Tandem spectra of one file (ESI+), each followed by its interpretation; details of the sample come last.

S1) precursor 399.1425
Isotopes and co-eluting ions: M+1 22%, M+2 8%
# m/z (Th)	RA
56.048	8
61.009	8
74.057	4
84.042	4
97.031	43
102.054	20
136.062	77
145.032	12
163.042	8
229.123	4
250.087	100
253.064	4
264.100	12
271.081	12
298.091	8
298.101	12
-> Composition C15H23N6O5S+; not identified further. Likely class: 5'-deoxyribonucleosides. RT = 401 s.
Assigned peaks: 298.091 = C14H12N5O3+; 264.100 = C9H18N3O4S+; 253.064 = C11H13N2O3S+; 163.042 = C6H11O3S+; 145.032 = C6H9O2S+; 136.062 = C5H6N5+; 102.054 = C4H8NO2+

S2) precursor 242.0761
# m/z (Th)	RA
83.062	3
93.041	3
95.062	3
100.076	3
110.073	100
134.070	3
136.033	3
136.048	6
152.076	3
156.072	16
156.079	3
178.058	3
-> Likely formula C9H11N3O5 ([M+H]+, ion C9H12N3O5+). RT = 402 s.
Chance of each structure for C9H11N3O5 [M+H]+: O=C(O)CC(=O)NC(Cc1cnc[nH]1)C(=O)O (in silico): 22%; something else: 78%

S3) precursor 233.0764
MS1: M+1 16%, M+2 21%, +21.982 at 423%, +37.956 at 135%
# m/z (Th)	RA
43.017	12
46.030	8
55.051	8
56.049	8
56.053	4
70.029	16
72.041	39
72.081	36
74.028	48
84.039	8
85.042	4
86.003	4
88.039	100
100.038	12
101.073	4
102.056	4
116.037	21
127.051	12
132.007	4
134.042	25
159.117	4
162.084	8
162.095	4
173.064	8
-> Likely formula C8H12N2O6 ([M+H]+, ion C8H13N2O6+). RT = 403 s.
Assigned peaks: 127.051 = C5H7N2O2+; 100.038 = C4H6NO2+; 88.039 = C3H6NO2+; 72.081 = C4H10N+; 70.029 = C3H4NO+; 56.049 = C3H6N+; 46.030 = CH4NO+; 43.017 = C2H3O+
Chance of each structure for C8H12N2O6 [M+H]+: 2-[(2-acetamidoacetyl)amino]butanedioic acid, CC(=O)NCC(=O)NC(CC(=O)O)C(=O)O: 28%; something else: 72%

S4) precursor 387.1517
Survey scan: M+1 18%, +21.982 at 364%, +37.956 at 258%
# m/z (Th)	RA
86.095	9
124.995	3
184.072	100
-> Composition C13H28N2O9P+; not identified further. RT = 405 s.
Assigned peaks: 184.072 = C5H15NO4P+
Chance of each structure for C13H27N2O9P [M+H]+: CC(=O)NC1C(OP(=O)([O-])OCC[N+](C)(C)C)OC(CO)C(O)C1O (in silico): 11%; something else: 89%

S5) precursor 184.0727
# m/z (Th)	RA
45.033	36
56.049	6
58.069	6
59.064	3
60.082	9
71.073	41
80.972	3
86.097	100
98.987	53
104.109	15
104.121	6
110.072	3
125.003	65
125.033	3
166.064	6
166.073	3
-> Composition C5H15NO4P+; not identified further. RT = 406 s.
Assigned peaks: 166.064 = C5H13NO3P+ (loss of H2O); 86.097 = C5H12N+ (loss of H3PO4); 60.082 = C3H10N+; 56.049 = C3H6N+; 45.033 = C2H5O+

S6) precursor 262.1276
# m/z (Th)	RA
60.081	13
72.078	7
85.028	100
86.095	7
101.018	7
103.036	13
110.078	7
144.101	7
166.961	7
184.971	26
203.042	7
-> CAR 4:1;O2, C11H19NO6, [M+H]+; acylcarnitine by its class-specific fragments. RT = 406 s.
Assigned peaks: 144.101 = C7H14NO2+; 85.028 = C4H5O2+; 60.081 = C3H10N+

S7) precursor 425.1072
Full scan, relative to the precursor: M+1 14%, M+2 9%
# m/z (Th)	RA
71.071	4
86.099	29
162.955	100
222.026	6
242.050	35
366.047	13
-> Composition C13H27KN2O9P+; not identified further. Another ion of the same compound would help confirm this. RT = 406 s

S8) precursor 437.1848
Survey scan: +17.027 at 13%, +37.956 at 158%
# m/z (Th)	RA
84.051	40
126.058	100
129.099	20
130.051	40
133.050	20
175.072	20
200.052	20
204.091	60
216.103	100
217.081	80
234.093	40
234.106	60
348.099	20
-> Formula only (level 4): C21H21FN8O2, [M+H]+. RT = 411 s.
Assigned peaks: 348.099 = C17H11FN7O+ (loss of C4H11NO); 234.093 = C13H13FNO2+; 217.081 = C9H9N6O+; 216.103 = C13H14NO2+; 200.052 = C12H7FNO+

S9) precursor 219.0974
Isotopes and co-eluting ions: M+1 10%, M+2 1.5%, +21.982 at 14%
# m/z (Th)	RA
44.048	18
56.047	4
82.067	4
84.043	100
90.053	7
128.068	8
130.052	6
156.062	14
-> [M+H]+, C8H14N2O5, CC(NC(=O)CCC(N)C(=O)O)C(=O)O, Gamma-Glutamylalanine [level 2]. RT = 412 s.
Assigned peaks: 90.053 = C3H8NO2+; 84.043 = C4H6NO+

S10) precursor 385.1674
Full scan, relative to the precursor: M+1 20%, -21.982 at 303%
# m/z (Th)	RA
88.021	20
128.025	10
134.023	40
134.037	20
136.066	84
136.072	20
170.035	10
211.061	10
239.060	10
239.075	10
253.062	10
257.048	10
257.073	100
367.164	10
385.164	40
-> Likely formula C14H26N4O7 ([M+Na]+, ion C14H26N4NaO7+). Another ion of the same compound would help confirm this. RT = 415 s.
Assigned peaks: 257.073 = C8H14N2NaO6+; 257.048 = C6H10N4NaO6+; 239.075 = C7H12N4NaO4+; 134.023 = C7H4NO2+

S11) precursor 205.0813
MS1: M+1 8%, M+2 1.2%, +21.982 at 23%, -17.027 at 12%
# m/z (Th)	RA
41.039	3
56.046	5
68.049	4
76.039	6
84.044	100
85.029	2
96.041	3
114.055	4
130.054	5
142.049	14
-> Neutral formula C7H12N2O5 ([M+H]+); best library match Glutamylglycine, SMILES NC(CCC(=O)NCC(=O)O)C(=O)O. Isomers are not excluded. (Carboxylic acids and derivatives). RT = 426 s.
Assigned peaks: 142.049 = C6H8NO3+ (loss of CH5NO2); 114.055 = C5H8NO2+ (loss of C2H5NO3); 85.029 = C4H5O2+; 84.044 = C4H6NO+; 76.039 = C2H6NO2+; 68.049 = C4H6N+; 41.039 = C3H5+

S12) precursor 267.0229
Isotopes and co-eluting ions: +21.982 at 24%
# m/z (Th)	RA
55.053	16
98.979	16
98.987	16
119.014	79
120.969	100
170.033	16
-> Composition C6H13NaO8P+; not identified further. Another ion of the same compound would help confirm this. RT = 429 s.
Assigned peaks: 120.969 = C2H2O4P+; 55.053 = C4H7+

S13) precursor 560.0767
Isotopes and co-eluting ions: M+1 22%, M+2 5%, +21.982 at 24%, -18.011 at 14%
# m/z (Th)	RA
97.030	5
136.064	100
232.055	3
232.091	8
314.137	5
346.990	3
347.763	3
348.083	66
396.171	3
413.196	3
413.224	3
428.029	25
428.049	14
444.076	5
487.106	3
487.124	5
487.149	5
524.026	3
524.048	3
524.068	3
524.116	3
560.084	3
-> Likely formula C15H23N5O14P2 ([M+H]+, ion C15H24N5O14P2+). RT = 431 s.
Assigned peaks: 560.084 = precursor; 232.091 = C8H14N3O5+; 97.030 = C5H5O2+
Chance of each structure for C15H23N5O14P2 [M+H]+: Adenosine 5'-diphosphoribose, Nc1ncnc2c1ncn2C1OC(COP(=O)(O)OP(=O)(O)OCC(O)C(O)C(O)C=O)C(O)C1O: 13%; 2'-(5-phosphoribosyl)-5'-AMP, Nc1ncnc2c1ncn2C1OC(COP(=O)(O)O)C(O)C1OC1OC(COP(=O)(O)O)C(O)C1O: 3%; something else: 84%

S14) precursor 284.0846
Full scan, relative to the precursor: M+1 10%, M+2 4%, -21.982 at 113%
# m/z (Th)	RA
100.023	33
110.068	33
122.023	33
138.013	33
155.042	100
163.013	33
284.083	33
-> Likely formula C9H15N3O6 ([M+Na]+, ion C9H15N3NaO6+). Likely class: Carboxylic acids and derivatives. Another ion of the same compound would help confirm this. RT = 433 s.
Assigned peaks: 284.083 = precursor; 155.042 = C4H8N2NaO3+; 122.023 = C6H4NO2+; 110.068 = C3H9N3Na+

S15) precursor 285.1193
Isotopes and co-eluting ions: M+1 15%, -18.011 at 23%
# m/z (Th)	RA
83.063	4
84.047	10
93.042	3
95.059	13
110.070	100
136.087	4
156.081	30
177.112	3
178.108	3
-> Likely formula C11H16N4O5 ([M+H]+, ion C11H17N4O5+). Likely class: Carboxylic acids and derivatives. RT = 436 s.
Assigned peaks: 136.087 = C7H10N3+; 110.070 = C5H8N3+; 95.059 = C5H7N2+
Chance of each structure for C11H16N4O5 [M+H]+: Glutamylhistidine, NC(CCC(=O)O)C(=O)NC(Cc1c[nH]cn1)C(=O)O: 23%; something else: 77%

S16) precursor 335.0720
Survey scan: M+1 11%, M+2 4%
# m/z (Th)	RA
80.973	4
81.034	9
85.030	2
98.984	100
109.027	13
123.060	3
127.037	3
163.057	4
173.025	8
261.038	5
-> Likely formula C9H19O11P ([M+H]+, ion C9H20O11P+). Likely class: Glycerophospholipids. RT = 440 s.
Assigned peaks: 261.038 = C6H14O9P+ (loss of C3H6O2); 109.027 = C6H5O2+; 98.984 = H4O4P+; 81.034 = C5H5O+; 80.973 = H2O3P+
Chance of each structure for C9H19O11P [M+H]+: Glycerylphosphoinositol, O=P(O)(OCC(O)CO)OC1C(O)C(O)C(O)C(O)C1O: 39%; O=P(O)(OCC(O)CO)OC1OC(CO)C(O)C(O)C1O: 4%; O=P(O)(OC(CO)CO)OC1C(O)C(O)C(O)C(O)C1O (in silico): 3%; something else: 54%

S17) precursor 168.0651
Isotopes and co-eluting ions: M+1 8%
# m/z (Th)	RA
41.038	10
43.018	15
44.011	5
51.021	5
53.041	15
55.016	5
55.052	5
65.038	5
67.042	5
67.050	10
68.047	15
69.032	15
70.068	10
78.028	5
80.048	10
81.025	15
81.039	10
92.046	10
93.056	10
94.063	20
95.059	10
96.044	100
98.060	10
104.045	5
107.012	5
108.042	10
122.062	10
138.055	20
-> Composition C8H10NO3+; not identified further. RT = 441 s.
Assigned peaks: 138.055 = C7H8NO2+ (loss of CH2O); 98.060 = C5H8NO+ (loss of C3H2O2); 96.044 = C5H6NO+ (loss of C3H4O2); 80.048 = C5H6N+ (loss of C3H4O3); 69.032 = C4H5O+ (loss of C4H5NO2); 65.038 = C5H5+; 43.018 = C2H3O+; 41.038 = C3H5+

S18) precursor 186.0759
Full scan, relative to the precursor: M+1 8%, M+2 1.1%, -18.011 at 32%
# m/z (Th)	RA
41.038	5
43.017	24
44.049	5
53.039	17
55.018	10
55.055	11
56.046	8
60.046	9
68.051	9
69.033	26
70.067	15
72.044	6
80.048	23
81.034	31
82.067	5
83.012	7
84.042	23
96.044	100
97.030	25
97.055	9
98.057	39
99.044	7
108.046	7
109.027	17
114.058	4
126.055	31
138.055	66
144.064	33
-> Composition C8H12NO4+; not identified further. RT = 442 s.
Assigned peaks: 144.064 = C6H10NO3+ (loss of C2H2O); 138.055 = C7H8NO2+ (loss of CH4O2); 126.055 = C6H8NO2+ (loss of C2H4O2); 109.027 = C6H5O2+ (loss of C2H7NO2); 99.044 = C5H7O2+ (loss of C3H5NO2); 97.030 = C5H5O2+ (loss of C3H7NO2); 96.044 = C5H6NO+ (loss of C3H6O3); 83.012 = C4H3O2+; 81.034 = C5H5O+; 80.048 = C5H6N+; 72.044 = C3H6NO+; 69.033 = C4H5O+; 55.055 = C4H7+; 55.018 = C3H3O+; 53.039 = C4H5+; 44.049 = C2H6N+; 43.017 = C2H3O+; 41.038 = C3H5+

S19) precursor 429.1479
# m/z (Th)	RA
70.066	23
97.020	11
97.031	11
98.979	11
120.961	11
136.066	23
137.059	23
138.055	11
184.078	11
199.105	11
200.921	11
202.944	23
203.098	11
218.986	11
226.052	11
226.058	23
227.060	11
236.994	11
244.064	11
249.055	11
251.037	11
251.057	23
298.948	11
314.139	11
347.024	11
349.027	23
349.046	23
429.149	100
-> Composition C16H26N2NaO10+; not identified further. Another ion of the same compound would help confirm this. RT = 444 s.
Assigned peaks: 429.149 = precursor; 251.037 = C6H12NaO9+; 249.055 = C4H13N2O10+; 218.986 = C3H4N2NaO8+; 203.098 = C6H16N2NaO4+; 202.944 = C3NaO9+; 199.105 = C7H16N2NaO3+; 138.055 = C7H8NO2+; 137.059 = C8H9O2+; 70.066 = C4H8N+

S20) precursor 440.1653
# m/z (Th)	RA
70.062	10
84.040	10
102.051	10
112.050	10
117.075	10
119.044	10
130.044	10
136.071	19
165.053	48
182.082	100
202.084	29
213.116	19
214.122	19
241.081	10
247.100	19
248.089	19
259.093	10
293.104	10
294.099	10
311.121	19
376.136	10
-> Likely formula C19H25N3O9 ([M+H]+, ion C19H26N3O9+). Likely class: Carboxylic acids and derivatives. RT = 444 s.
Assigned peaks: 259.093 = C10H15N2O6+; 241.081 = C10H13N2O5+; 214.122 = C14H16NO+; 182.082 = C9H12NO3+; 136.071 = C3H10N3O3+; 119.044 = C3H7N2O3+; 112.050 = C4H6N3O+
Chance of each structure for C19H25N3O9 [M+H]+: NC(CCC(=O)NC(CCC(=O)NC(Cc1ccc(O)cc1)C(=O)O)C(=O)O)C(=O)O (in silico): 15%; NC(CCC(=O)NC(CCC(=O)O)C(=O)NC(Cc1ccc(O)cc1)C(=O)O)C(=O)O (in silico): 3%; something else: 82%

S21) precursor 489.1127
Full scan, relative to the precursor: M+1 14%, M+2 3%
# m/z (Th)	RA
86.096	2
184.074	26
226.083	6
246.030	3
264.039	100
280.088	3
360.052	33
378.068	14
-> Level 2: Citicoline | C14H27N4O11P2 | [M]+ | n1(C2OC(COP(=O)(O)OP(=O)(O)OCC[N+](C)(C)C)C(O)C2O)ccc(N)nc1=O. RT = 445 s.
Assigned peaks: 86.096 = C5H12N+

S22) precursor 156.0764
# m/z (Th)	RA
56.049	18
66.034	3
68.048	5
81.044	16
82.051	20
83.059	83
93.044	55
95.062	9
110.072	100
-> Level 2: histidine | C6H9N3O2 | [M+H]+ | NC(Cc1cnc[nH]1)C(=O)O. RT = 446 s.
Assigned peaks: 110.072 = C5H8N3+ histidine immonium; 93.044 = C5H5N2+ (loss of CH5NO2); 83.059 = C4H7N2+ from *Cc1cnc[nH]1; 81.044 = C4H5N2+ from *Cc1cnc[nH]1; 68.048 = C4H6N+ (loss of C2H4N2O2); 66.034 = C4H4N+ (loss of C2H6N2O2); 56.049 = C3H6N+

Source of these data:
Species: Homo sapiens
Mass spectrometer: ABI Sciex 6600 TripleTOF
Study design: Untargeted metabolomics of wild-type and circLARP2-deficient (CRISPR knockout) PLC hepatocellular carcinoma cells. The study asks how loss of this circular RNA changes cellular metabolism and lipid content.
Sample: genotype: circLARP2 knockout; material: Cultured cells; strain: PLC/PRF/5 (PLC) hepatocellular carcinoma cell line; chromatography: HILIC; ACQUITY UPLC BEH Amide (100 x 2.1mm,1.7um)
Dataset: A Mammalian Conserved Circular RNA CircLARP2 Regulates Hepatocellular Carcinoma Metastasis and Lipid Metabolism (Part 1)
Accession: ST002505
